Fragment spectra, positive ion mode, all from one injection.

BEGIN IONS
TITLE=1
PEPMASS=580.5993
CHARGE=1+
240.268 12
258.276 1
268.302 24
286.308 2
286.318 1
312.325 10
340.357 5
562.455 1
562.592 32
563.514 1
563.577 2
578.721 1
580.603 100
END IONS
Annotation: C38H78NO2+; most likely C38H77NO2 as [M+H]+. No structure assigned. Eluted at 8.4 min.
Possible structures for C38H77NO2 [M+H]+ (probability): N-[(2S,3R)-3-hydroxyoctadecan-2-yl]icosanamide, CCCCCCCCCCCCCCCCCCCC(=O)NC(C)C(O)CCCCCCCCCCCCCCC: 0.29; N-(1-hydroxyoctadecan-2-yl)icosanamide, CCCCCCCCCCCCCCCCCCCC(=O)NC(CO)CCCCCCCCCCCCCCCC: 0.10; other: 0.61
Fragment ions: 580.603 C38H78NO2+ precursor; 563.577 C38H75O2+; 562.592 C38H76NO+; 340.357 C22H46NO+; 312.325 C20H42NO+; 240.268 C16H34N+

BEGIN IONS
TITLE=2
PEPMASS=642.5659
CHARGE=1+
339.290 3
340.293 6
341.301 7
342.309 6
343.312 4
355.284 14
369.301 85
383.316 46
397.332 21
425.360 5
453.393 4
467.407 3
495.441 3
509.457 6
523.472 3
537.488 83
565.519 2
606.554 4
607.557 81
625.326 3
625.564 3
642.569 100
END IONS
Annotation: Composition C38H76NO6+; not identified further. Eluted at 8.4 min.
Fragment ions: 642.569 C38H76NO6+ precursor; 537.488 C34H65O4+; 509.457 C32H61O4+; 453.393 C28H53O4+; 425.360 C26H49O4+; 397.332 C24H45O4+; 383.316 C23H43O4+; 369.301 C22H41O4+; 355.284 C21H39O4+

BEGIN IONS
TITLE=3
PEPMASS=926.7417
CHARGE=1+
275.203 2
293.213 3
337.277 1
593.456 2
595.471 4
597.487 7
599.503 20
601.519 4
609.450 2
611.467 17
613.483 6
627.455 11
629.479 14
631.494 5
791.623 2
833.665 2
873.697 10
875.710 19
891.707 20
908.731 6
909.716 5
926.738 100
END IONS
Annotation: Composition C55H101NNaO8+; not identified further. Another ion of the same compound would help confirm this. Eluted at 8.4 min.
Fragment ions: 926.738 C55H101NNaO8+ precursor; 909.716 C55H98NaO8+; 908.731 C55H99NNaO7+; 627.455 C37H64NaO6+; 611.467 C37H64NaO5+; 609.450 C37H62NaO5+; 595.471 C37H64NaO4+; 593.456 C37H62NaO4+; 293.213 C18H29O3+; 275.203 C18H27O2+

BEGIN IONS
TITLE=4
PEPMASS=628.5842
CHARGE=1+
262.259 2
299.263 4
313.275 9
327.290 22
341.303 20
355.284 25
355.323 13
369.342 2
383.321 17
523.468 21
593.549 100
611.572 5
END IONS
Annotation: diacylglycerol; DG 35:0; C38H74O5; [M+NH4]+. Eluted at 8.5 min.
Fragment ions: 593.549 C38H73O4+; 355.323 C22H43O3+; 341.303 C21H41O3+; 327.290 C20H39O3+; 313.275 C19H37O3+

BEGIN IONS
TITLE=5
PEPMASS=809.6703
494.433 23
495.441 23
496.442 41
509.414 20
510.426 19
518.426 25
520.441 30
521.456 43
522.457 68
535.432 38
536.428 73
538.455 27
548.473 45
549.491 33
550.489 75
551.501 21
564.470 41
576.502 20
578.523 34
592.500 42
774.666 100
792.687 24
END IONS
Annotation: No annotation. Eluted at 8.5 min.

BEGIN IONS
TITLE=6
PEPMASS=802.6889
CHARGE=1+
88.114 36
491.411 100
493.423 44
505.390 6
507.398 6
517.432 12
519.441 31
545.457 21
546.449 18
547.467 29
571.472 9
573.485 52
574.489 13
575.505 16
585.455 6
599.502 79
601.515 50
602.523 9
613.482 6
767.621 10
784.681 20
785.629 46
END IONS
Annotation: Composition C50H92NO6+; not identified further. Eluted at 8.6 min.
Fragment ions: 784.681 C50H90NO5+; 601.515 C39H69O4+; 599.502 C39H67O4+; 575.505 C37H67O4+; 573.485 C37H65O4+; 571.472 C37H63O4+; 546.449 C34H60NO4+; 545.457 C35H61O4+; 519.441 C33H59O4+; 505.390 C31H53O5+; 493.423 C31H57O4+; 491.411 C31H55O4+

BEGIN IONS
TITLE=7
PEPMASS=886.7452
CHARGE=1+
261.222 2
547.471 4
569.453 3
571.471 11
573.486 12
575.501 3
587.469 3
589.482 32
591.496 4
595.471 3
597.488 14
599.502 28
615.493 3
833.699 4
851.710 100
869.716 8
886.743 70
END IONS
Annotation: Tentative composition C55H100NO7+. Eluted at 8.6 min.
Fragment ions: 886.743 C55H100NO7+ precursor; 851.710 C55H95O6+; 833.699 C55H93O5+; 599.502 C39H67O4+; 597.488 C39H65O4+; 591.496 C37H67O5+; 589.482 C37H65O5+; 573.486 C37H65O4+; 571.471 C37H63O4+

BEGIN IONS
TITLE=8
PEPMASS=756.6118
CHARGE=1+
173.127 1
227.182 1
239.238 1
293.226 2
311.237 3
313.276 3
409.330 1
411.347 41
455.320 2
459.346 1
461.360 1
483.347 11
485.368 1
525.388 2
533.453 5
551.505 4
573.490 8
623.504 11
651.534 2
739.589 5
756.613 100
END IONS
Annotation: Lipid: TG 44:6 (C47H78O6, [M+NH4]+). Eluted at 8.6 min.
Fragment ions: 756.613 C47H82NO6+ precursor; 739.589 C47H79O6+; 623.504 C41H67O4+; 573.490 C37H65O4+; 551.505 C35H67O4+; 533.453 C34H61O4+; 483.347 C31H47O4+; 411.347 C25H47O4+; 311.237 C22H31O+; 293.226 C22H29+

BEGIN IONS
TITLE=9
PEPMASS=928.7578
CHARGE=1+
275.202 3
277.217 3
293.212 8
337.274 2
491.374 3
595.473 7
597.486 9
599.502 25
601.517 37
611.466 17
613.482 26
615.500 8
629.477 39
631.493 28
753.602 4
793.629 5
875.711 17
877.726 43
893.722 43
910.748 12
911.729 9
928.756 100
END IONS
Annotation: Composition C57H102NO8+; not identified further. Eluted at 8.7 min.
Fragment ions: 928.756 C57H102NO8+ precursor; 911.729 C57H99O8+; 910.748 C57H100NO7+; 893.722 C57H97O7+; 875.711 C57H95O6+; 753.602 C48H81O6+; 631.493 C39H67O6+; 629.477 C39H65O6+; 615.500 C39H67O5+; 613.482 C39H65O5+; 611.466 C39H63O5+; 601.517 C39H69O4+; 599.502 C39H67O4+; 597.486 C39H65O4+; 595.473 C39H63O4+; 491.374 C30H51O5+; 337.274 C21H37O3+; 293.212 C18H29O3+; 277.217 C18H29O2+; 275.202 C18H27O2+

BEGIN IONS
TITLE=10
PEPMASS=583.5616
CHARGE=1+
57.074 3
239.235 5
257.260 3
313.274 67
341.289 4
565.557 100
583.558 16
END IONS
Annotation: Composition C37H75O4+; not identified further. Class: Glycerolipids. Eluted at 8.7 min.
Fragment ions: 565.557 C37H73O3+; 313.274 C19H37O3+; 239.235 C16H31O+

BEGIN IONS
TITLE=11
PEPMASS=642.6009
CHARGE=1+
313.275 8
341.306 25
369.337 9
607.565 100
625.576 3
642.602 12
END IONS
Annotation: [M+NH4]+ of DG 36:0, C39H76O5 (rule-based lipid annotation). Eluted at 8.7 min.
Fragment ions: 642.602 C39H80NO5+ precursor; 607.565 C39H75O4+; 369.337 C23H45O3+; 341.306 C21H41O3+; 313.275 C19H37O3+

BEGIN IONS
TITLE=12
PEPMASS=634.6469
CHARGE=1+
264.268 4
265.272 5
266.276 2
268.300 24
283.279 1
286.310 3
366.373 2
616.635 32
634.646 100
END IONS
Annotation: Composition C42H84NO2+; not identified further. Eluted at 8.8 min.
Fragment ions: 634.646 C42H84NO2+ precursor; 616.635 C42H82NO+; 366.373 C24H48NO+; 286.310 C18H40NO+; 268.300 C18H38N+; 264.268 C18H34N+

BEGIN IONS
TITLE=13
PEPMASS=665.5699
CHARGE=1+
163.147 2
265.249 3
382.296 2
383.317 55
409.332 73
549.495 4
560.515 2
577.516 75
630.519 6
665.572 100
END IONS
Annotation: C41H77O6+; most likely C41H76O6 as [M+H]+. No structure assigned. Eluted at 8.8 min.
Fragment ions: 665.572 C41H77O6+ precursor; 577.516 C37H69O4+; 409.332 C25H45O4+; 383.317 C23H43O4+

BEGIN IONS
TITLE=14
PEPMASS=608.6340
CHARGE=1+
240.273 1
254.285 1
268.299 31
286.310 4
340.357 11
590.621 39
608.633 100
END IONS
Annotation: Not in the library, but it fragments like Cer 40:0;O2 offset by -15.9949 = -O. 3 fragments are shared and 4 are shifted. Formula C40H81NO2, [M+H]+. Most simply one oxygen fewer (a deoxy form), position undetermined. The formula is firmer than the structure. Eluted at 8.8 min.
Fragment ions: 608.633 C40H82NO2+ precursor; 590.621 C40H80NO+; 340.357 C22H46NO+; 286.310 C18H40NO+; 268.299 C18H38N+; 254.285 C17H36N+

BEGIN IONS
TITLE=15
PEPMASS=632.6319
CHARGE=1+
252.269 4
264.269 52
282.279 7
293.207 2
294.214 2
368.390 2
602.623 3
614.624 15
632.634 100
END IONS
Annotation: Level 3: Cer 18:1;O2/24:0 | C42H83NO3 | [M+H-H2O]+. Eluted at 8.8 min.
Fragment ions: 632.634 C42H82NO2+ precursor; 614.624 C42H80NO+; 602.623 C41H80NO+; 282.279 C18H36NO+; 264.269 C18H34N+; 252.269 C17H34N+

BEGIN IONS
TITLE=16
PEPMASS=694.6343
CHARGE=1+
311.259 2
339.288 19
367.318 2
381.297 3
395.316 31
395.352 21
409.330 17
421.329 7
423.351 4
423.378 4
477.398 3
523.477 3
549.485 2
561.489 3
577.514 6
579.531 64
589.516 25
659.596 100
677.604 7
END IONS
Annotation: diacylglycerol; DG 18:1_22:1; C43H80O5; [M+NH4]+. Eluted at 8.8 min.
Fragment ions: 677.604 C43H81O5+; 659.596 C43H79O4+; 579.531 C37H71O4+; 409.330 C25H45O4+; 395.352 C25H47O3+; 395.316 C24H43O4+; 339.288 C21H39O3+

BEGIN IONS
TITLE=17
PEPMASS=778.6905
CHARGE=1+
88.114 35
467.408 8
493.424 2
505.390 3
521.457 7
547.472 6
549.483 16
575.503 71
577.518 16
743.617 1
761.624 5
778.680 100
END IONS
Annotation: C48H92NO6+; most likely C48H88O6 as [M+NH4]+. No structure assigned. Eluted at 8.8 min.
Fragment ions: 577.518 C37H69O4+; 575.503 C37H67O4+; 547.472 C35H63O4+; 521.457 C33H61O4+; 467.408 C29H55O4+

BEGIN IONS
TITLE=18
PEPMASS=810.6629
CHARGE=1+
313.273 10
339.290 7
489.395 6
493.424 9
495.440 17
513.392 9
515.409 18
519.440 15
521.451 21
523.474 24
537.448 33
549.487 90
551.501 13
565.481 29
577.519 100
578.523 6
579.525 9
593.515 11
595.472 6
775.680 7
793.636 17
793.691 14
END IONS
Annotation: Tentative composition C51H88NO6+. Eluted at 8.9 min.
Fragment ions: 793.636 C51H85O6+; 595.472 C39H63O4+; 593.515 C37H69O5+; 577.519 C37H69O4+; 565.481 C35H65O5+; 551.501 C35H67O4+; 549.487 C35H65O4+; 537.448 C33H61O5+; 523.474 C33H63O4+; 519.440 C33H59O4+; 515.409 C33H55O4+; 513.392 C33H53O4+; 495.440 C31H59O4+; 493.424 C31H57O4+; 489.395 C31H53O4+; 339.290 C21H39O3+; 313.273 C19H37O3+

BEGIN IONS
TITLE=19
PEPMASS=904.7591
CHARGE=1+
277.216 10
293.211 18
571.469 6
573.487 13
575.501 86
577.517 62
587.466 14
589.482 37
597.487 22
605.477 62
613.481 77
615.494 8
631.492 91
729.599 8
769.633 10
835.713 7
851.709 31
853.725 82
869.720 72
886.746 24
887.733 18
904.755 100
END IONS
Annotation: Composition C55H102NO8+; not identified further. Eluted at 8.9 min.
Fragment ions: 904.755 C55H102NO8+ precursor; 887.733 C55H99O8+; 886.746 C55H100NO7+; 869.720 C55H97O7+; 851.709 C55H95O6+; 729.599 C46H81O6+; 631.492 C39H67O6+; 615.494 C39H67O5+; 605.477 C37H65O6+; 589.482 C37H65O5+; 587.466 C37H63O5+; 577.517 C37H69O4+; 575.501 C37H67O4+; 573.487 C37H65O4+; 571.469 C37H63O4+; 293.211 C18H29O3+; 277.216 C18H29O2+

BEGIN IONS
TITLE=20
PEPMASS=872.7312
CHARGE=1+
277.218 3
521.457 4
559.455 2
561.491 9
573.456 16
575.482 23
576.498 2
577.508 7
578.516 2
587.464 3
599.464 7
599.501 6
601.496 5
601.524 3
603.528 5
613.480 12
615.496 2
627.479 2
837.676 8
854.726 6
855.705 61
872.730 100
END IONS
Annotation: Composition C54H98NO7+; not identified further. Class: Glycerolipids. Eluted at 8.9 min.
Fragment ions: 872.730 C54H98NO7+ precursor; 855.705 C54H95O7+; 854.726 C54H96NO6+; 613.480 C39H65O5+; 599.501 C39H67O4+; 599.464 C38H63O5+; 587.464 C37H63O5+; 576.498 C36H66NO4+; 561.491 C36H65O4+; 521.457 C33H61O4+; 277.218 C18H29O2+

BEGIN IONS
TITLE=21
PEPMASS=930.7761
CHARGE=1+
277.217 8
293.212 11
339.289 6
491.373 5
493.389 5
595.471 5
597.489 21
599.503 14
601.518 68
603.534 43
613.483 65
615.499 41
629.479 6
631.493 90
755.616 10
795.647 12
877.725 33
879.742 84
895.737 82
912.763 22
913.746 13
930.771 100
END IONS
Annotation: Composition C57H104NO8+; not identified further. Class: Glycerolipids. Eluted at 8.9 min.
Fragment ions: 930.771 C57H104NO8+ precursor; 913.746 C57H101O8+; 912.763 C57H102NO7+; 895.737 C57H99O7+; 877.725 C57H97O6+; 755.616 C48H83O6+; 631.493 C39H67O6+; 629.479 C39H65O6+; 615.499 C39H67O5+; 613.483 C39H65O5+; 603.534 C39H71O4+; 601.518 C39H69O4+; 599.503 C39H67O4+; 597.489 C39H65O4+; 493.389 C30H53O5+; 491.373 C30H51O5+; 339.289 C21H39O3+; 293.212 C18H29O3+; 277.217 C18H29O2+

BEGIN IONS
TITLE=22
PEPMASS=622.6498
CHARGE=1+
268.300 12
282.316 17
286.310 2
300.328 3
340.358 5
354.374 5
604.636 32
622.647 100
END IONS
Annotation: C41H84NO2+; most likely C41H83NO2 as [M+H]+. No structure assigned. Eluted at 8.9 min.
Possible structures for C41H83NO2 [M+H]+ (probability): CCCCCCCCCCCCCCCCCCCCCCC(=O)NC(C)C(O)CCCCCCCCCCCCCCC (in silico): 0.11; other: 0.89
Fragment ions: 622.647 C41H84NO2+ precursor; 604.636 C41H82NO+; 354.374 C23H48NO+; 340.358 C22H46NO+; 300.328 C19H42NO+; 286.310 C18H40NO+; 282.316 C19H40N+; 268.300 C18H38N+

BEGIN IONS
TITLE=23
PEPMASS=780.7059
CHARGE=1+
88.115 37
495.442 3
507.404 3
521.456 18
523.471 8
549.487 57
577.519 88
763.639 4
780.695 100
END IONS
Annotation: Composition C48H94NO6+; not identified further. Eluted at 9.1 min.
Fragment ions: 577.519 C37H69O4+; 549.487 C35H65O4+; 523.471 C33H63O4+; 521.456 C33H61O4+

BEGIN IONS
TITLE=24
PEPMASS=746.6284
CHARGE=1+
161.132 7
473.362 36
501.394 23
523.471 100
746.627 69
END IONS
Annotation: C46H84NO6+; most likely C46H80O6 as [M+NH4]+. No structure assigned. Class: Glycerolipids. Eluted at 9.1 min.
Possible structures for C46H80O6 [M+NH4]+ (probability): CCCCCCCCCCCCCCCC(=O)OCC(COC(=O)CCCCCCCCCCCCC)OC(=O)C(C)c1ccc(CC(C)C)cc1 (in silico): 0.15; CCCCCCCCCCCCCCCC(=O)OCC(COC(=O)C(C)c1ccc(CC(C)C)cc1)OC(=O)CCCCCCCCCCCCC (in silico): 0.04; other: 0.81
Fragment ions: 746.627 C46H84NO6+ precursor; 523.471 C33H63O4+; 501.394 C32H53O4+; 473.362 C30H49O4+; 161.132 C12H17+

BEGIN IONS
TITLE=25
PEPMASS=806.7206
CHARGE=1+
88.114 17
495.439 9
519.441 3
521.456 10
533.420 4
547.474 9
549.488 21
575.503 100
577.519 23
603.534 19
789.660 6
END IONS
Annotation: Composition C50H96NO6+; not identified further. Eluted at 9.2 min.
Fragment ions: 603.534 C39H71O4+; 577.519 C37H69O4+; 575.503 C37H67O4+; 549.488 C35H65O4+; 547.474 C35H63O4+; 521.456 C33H61O4+; 495.439 C31H59O4+

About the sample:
Organism: Homo sapiens
Treatment: vehicle control (untreated)
Method: positive ion mode
Material: white adipose tissue
Dataset: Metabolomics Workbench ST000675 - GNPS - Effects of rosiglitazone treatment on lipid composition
